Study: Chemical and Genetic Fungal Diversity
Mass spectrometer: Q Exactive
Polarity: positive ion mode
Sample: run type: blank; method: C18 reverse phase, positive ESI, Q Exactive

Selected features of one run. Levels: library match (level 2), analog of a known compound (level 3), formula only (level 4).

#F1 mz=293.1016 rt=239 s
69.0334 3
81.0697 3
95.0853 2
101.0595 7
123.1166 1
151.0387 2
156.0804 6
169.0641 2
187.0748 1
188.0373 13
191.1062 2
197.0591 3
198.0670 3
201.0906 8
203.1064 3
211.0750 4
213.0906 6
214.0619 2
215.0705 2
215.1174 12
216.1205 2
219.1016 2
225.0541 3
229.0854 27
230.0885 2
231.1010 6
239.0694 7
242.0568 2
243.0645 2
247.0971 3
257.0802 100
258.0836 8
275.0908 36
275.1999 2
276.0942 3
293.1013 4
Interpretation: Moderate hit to Altenuene, COc1cc(O)c2c(c1)C1=CC(O)C(O)CC1(C)OC2=O; C15H16O6 as [M+H]+. The formula is firmer than the structure.
Peak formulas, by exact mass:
  69.0334 C4H5O+
  169.0641 C12H9O+ (loss of C3H8O5)
  191.1062 C12H15O2+ (loss of C3H2O4)
  197.0591 C13H9O2+ (loss of C2H8O4)
  201.0906 C13H13O2+ (loss of C2H4O4)
  203.1064 C13H15O2+ (loss of C2H2O4)
  211.0750 C14H11O2+ (loss of CH6O4)
  213.0906 C14H13O2+ (loss of CH4O4)
  215.0705 C13H11O3+ (loss of C2H6O3)
  225.0541 C14H9O3+ (loss of CH8O3)
  229.0854 C14H13O3+ (loss of CH2O2 + H2O)
  231.1010 C14H15O3+ (loss of CH2O3)
  239.0694 C15H11O3+ (loss of 3 H2O)
  257.0802 C15H13O4+ (loss of 2 H2O)
  275.0908 C15H15O5+ (loss of H2O)
  293.1013 C15H17O6+ (precursor)

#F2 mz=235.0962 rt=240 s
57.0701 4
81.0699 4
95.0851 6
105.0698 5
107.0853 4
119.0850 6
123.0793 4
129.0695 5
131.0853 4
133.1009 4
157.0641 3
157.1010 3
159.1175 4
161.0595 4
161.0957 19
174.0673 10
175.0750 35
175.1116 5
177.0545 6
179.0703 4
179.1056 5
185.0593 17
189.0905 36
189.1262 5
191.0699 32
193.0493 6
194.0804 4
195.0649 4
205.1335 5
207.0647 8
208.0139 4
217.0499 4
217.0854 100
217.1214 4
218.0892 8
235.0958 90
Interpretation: Ion C13H15O4+, likely [M+H]+ of C13H14O4; structure open.
Peak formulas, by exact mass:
  57.0701 C4H9+ (loss of C9H6O4)
  81.0699 C6H9+ (loss of C7H6O4)
  95.0851 C7H11+ (loss of C6H4O4)
  105.0698 C8H9+ (loss of C5H6O4)
  119.0850 C9H11+ (loss of C4H4O4)
  129.0695 C10H9+ (loss of C3H6O4)
  133.1009 C10H13+ (loss of C3H2O4)
  161.0595 C10H9O2+ (loss of C3H6O2)
  161.0957 C11H13O+ (loss of C2H2O3)
  175.0750 C11H11O2+ (loss of C2H4O2)
  177.0545 C10H9O3+ (loss of C3H6O)
  179.1056 C11H15O2+ (loss of C2O2)
  185.0593 C12H9O2+ (loss of CH6O2)
  189.0905 C12H13O2+ (loss of CH2O2)
  191.0699 C11H11O3+ (loss of C2H4O)
  193.0493 C10H9O4+ (loss of C3H6)
  207.0647 C11H11O4+ (loss of C2H4)
  217.0854 C13H13O3+ (loss of H2O)
  235.0958 C13H15O4+ (precursor)

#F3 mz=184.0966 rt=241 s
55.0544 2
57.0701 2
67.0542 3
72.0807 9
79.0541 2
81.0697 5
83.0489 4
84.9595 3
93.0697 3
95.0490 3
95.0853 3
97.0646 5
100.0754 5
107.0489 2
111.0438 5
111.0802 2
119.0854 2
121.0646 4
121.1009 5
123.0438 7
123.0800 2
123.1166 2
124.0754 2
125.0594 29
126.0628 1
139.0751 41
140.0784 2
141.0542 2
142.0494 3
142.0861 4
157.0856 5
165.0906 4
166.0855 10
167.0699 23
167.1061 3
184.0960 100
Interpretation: Ion C9H14NO3+, likely [M+H]+ of C9H13NO3; structure open.
Possible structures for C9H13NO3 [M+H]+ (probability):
  3-Aipta, CC(=O)C1=C(O)C(C(C)C)NC1=O 0.20
  not listed 0.80
Peak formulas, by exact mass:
  55.0544 C4H7+ (loss of C5H7NO3)
  57.0701 C4H9+ (loss of C5H5NO3)
  67.0542 C5H7+ (loss of C4H7NO3)
  72.0807 C4H10N+ (loss of C5H4O3)
  79.0541 C6H7+ (loss of C3H7NO3)
  81.0697 C6H9+ (loss of C3H5NO3)
  83.0489 C5H7O+ (loss of C4H7NO2)
  93.0697 C7H9+ (loss of C2H5NO3)
  95.0490 C6H7O+ (loss of C3H7NO2)
  95.0853 C7H11+ (loss of C2H3NO3)
  97.0646 C6H9O+ (loss of C3H5NO2)
  100.0754 C5H10NO+ (loss of C4H4O2)
  107.0489 C7H7O+ (loss of C2H7NO2)
  111.0438 C6H7O2+ (loss of C3H7NO)
  111.0802 C7H11O+ (loss of C2H3NO2)
  121.0646 C8H9O+ (loss of CH5NO2)
  123.0438 C7H7O2+ (loss of C2H7NO)
  123.0800 C8H11O+ (loss of CH3NO2)
  124.0754 C7H10NO+ (loss of C2H4O2)
  125.0594 C7H9O2+ (loss of C2H5NO)
  139.0751 C8H11O2+ (loss of CH3NO)
  141.0542 C7H9O3+ (loss of C2H5N)
  142.0494 C6H8NO3+ (loss of C3H6)
  142.0861 C7H12NO2+ (loss of C2H2O)
  157.0856 C8H13O3+ (loss of HCN)
  166.0855 C9H12NO2+ (loss of H2O)
  167.0699 C9H11O3+ (loss of NH3)
  184.0960 C9H14NO3+ (precursor)

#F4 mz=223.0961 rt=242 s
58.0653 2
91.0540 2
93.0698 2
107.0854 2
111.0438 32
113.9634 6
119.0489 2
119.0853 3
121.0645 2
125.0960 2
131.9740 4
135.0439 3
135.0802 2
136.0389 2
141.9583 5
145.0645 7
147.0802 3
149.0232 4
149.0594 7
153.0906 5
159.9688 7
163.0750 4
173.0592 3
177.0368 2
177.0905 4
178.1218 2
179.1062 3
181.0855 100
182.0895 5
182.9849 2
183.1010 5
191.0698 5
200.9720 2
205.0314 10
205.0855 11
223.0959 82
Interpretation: Ion C12H15O4+, likely [M+H]+ of C12H14O4; structure open.
Possible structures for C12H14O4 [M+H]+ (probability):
  Phomapyrone D, COc1cc(C(C)=CC(C)=O)oc(=O)c1C 0.12
  COc1cc(=O)oc(C(C)=CC(C)=O)c1C (in silico) 0.04
  Chenopodolan F, COC1=C(C)OC2OC(C)=CC(C(C)=O)=C12 0.03
  COc1cc(C=C(C)C(C)=O)oc(=O)c1C (in silico) 0.03
  not listed 0.78
Peak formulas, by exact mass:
  111.0438 C6H7O2+ (loss of C6H8O2)
  145.0645 C10H9O+ (loss of C2H6O3)
  149.0594 C9H9O2+ (loss of C3H6O2)
  153.0906 C9H13O2+ (loss of C3H2O2)
  163.0750 C10H11O2+ (loss of C2H4O2)
  177.0905 C11H13O2+ (loss of CH2O2)
  181.0855 C10H13O3+ (loss of C2H2O)
  191.0698 C11H11O3+ (loss of CH4O)
  205.0855 C12H13O3+ (loss of H2O)
  223.0959 C12H15O4+ (precursor)

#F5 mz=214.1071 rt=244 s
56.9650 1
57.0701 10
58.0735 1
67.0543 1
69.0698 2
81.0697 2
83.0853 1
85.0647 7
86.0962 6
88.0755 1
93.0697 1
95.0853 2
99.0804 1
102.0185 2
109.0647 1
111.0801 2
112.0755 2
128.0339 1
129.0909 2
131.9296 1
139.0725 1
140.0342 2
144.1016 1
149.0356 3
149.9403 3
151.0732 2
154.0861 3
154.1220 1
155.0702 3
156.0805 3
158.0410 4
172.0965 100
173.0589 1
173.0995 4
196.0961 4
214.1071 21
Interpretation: Ion formula C10H16NO4+; adduct and structure open.
Peak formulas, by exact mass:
  57.0701 C4H9+ (loss of C6H7NO4)
  85.0647 C5H9O+ (loss of C5H7NO3)
  86.0962 C5H12N+ (loss of C5H4O4)
  172.0965 C8H14NO3+ (loss of C2H2O)
  214.1071 C10H16NO4+ (precursor)

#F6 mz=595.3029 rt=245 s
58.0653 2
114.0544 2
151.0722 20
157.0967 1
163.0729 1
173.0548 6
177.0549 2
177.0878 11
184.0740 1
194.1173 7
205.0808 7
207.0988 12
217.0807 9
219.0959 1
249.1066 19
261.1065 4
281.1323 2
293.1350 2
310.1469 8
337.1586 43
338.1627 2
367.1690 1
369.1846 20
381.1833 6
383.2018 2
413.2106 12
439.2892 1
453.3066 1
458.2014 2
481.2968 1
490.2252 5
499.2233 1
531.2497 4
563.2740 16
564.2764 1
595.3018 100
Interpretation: Not annotated.

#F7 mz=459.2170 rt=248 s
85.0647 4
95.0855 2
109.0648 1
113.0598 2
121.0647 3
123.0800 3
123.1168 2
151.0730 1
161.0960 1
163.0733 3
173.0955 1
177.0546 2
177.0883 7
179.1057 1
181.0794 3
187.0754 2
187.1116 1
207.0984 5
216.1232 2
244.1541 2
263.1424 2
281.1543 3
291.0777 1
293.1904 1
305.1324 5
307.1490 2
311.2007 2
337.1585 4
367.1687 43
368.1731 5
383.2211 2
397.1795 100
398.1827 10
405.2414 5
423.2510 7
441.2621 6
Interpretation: Not annotated.

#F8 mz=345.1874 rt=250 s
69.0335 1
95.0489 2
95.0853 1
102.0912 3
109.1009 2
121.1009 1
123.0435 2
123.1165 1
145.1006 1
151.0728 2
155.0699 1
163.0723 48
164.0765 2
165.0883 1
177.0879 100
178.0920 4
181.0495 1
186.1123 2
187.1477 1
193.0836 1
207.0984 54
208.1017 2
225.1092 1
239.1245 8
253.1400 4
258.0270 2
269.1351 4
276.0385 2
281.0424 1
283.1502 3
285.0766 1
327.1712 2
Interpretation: Ion formula C13H25N6O5+; adduct and structure open. Another ion of the same compound would help confirm this.
Peak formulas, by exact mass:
  163.0723 C6H7N6+ (loss of C7H18O5)
  177.0879 C7H9N6+ (loss of C6H16O5)
  239.1245 C9H15N6O2+ (loss of C4H10O3)
  269.1351 C10H17N6O3+ (loss of C3H8O2)
